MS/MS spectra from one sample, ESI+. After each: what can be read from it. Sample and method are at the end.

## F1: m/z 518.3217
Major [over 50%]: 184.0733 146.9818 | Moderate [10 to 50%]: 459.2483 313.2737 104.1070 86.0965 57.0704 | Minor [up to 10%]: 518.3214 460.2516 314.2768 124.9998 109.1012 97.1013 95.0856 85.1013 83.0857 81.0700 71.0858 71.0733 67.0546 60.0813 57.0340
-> Level 3: C24H50NO7P | [M+Na]+ | LPC 16:0 or isomer. The spectrum gives chain length, not branching or attachment site. Belongs to lysophosphatidylcholine. Elutes at 5.0 min.

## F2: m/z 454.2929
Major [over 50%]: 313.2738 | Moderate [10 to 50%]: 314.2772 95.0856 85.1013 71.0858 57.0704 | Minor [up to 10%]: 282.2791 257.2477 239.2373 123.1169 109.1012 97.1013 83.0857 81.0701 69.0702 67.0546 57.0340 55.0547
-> Level 3: LPE 16:0 | C21H44NO7P | [M+H]+. Elutes at 5.0 min.

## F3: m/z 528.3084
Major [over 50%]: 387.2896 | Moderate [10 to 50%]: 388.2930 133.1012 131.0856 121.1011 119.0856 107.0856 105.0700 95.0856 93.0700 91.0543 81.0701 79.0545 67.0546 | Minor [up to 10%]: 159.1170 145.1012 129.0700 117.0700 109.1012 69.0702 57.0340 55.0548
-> Lipid: LPE 22:5 (C27H46NO7P, [M+H]+). Elutes at 4.9 min.

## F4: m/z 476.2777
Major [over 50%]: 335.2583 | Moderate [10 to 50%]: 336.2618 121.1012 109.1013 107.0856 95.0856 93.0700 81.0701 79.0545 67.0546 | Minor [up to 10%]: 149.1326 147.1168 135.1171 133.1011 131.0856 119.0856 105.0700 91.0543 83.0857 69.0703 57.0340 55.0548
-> Lipid: LPE 18:3 (C23H42NO7P, [M+H]+). Elutes at 4.6 min.

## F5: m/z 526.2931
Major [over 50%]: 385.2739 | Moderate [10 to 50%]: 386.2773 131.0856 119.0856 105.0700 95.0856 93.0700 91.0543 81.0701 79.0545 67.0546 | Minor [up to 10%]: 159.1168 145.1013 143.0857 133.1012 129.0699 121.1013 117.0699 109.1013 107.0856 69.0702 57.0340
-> Fragments are those of a lysophosphatidylethanolamine. Mass fits LPE 22:6, C27H44NO7P, as [M+H]+. The chain is known only by its carbons and double bonds. Elutes at 4.8 min.

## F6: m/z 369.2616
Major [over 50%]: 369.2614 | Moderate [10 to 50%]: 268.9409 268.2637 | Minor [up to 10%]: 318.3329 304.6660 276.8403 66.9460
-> Unassigned. Elutes at 4.6 min.

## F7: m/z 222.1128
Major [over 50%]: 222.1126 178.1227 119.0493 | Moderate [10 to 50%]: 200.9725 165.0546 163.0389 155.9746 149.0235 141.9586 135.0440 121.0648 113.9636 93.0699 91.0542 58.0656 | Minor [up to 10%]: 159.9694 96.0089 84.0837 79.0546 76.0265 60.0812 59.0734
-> Ion formula C12H16NO3+; adduct and structure open. Confidence 1.00. Elutes at 4.7 min.

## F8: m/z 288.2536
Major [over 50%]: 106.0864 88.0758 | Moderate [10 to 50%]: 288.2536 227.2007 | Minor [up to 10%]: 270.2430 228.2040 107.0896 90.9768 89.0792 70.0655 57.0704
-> [M+H]+, C16H33NO3, CCCCCCCCCCCC(=O)N(CCO)CCO, Lauryl diethanolamide [level 2] Branching and double-bond position are not determined by this spectrum. Compound class: Lipids and lipid-like molecules > Fatty Acyls. Elutes at 4.6 min.

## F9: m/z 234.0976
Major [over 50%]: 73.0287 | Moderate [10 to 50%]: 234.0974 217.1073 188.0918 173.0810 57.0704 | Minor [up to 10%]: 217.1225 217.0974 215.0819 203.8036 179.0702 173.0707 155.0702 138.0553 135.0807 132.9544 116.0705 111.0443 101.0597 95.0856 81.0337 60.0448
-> Ion formula C9H16NO6+; adduct and structure open. Confidence 0.97. Elutes at 4.5 min.
Candidates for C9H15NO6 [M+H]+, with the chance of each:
- 2-[bis(2-formyloxyethyl)amino]ethyl formate, O=COCCN(CCOC=O)CCOC=O, p=0.17
- 2-[(1-carboxy-2-methylpropyl)amino]butanedioic acid, CC(C)C(NC(CC(=O)O)C(=O)O)C(=O)O, p=0.04
- 2-[[(1S)-1-carboxyethyl]amino]hexanedioic acid, CC(NC(CCCC(=O)O)C(=O)O)C(=O)O, p=0.03
- none of these, p=0.76

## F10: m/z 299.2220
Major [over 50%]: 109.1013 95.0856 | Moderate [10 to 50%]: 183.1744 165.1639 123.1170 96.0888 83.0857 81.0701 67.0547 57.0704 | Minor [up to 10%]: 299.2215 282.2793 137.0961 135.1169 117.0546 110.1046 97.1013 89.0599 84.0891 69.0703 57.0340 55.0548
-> Ion formula C17H31O4+; adduct and structure open. Confidence 0.99. Elutes at 4.8 min.

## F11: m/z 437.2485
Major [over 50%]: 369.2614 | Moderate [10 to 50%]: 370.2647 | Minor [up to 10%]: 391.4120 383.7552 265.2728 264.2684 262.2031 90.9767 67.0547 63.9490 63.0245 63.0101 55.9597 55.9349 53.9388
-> No confident match or formula. Elutes at 5.0 min.

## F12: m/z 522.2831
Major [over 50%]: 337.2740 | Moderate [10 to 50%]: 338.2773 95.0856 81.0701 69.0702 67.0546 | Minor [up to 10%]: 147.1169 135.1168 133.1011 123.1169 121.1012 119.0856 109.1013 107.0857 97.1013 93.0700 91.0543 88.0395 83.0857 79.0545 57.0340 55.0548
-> Ion formula C24H45NO9P+; adduct and structure open. Class: Glycerophospholipids. Confidence 0.99. Elutes at 4.8 min.

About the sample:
Sample origin: Homo sapiens
Acquired on: Q Exactive
Sample metadata: material: human milk
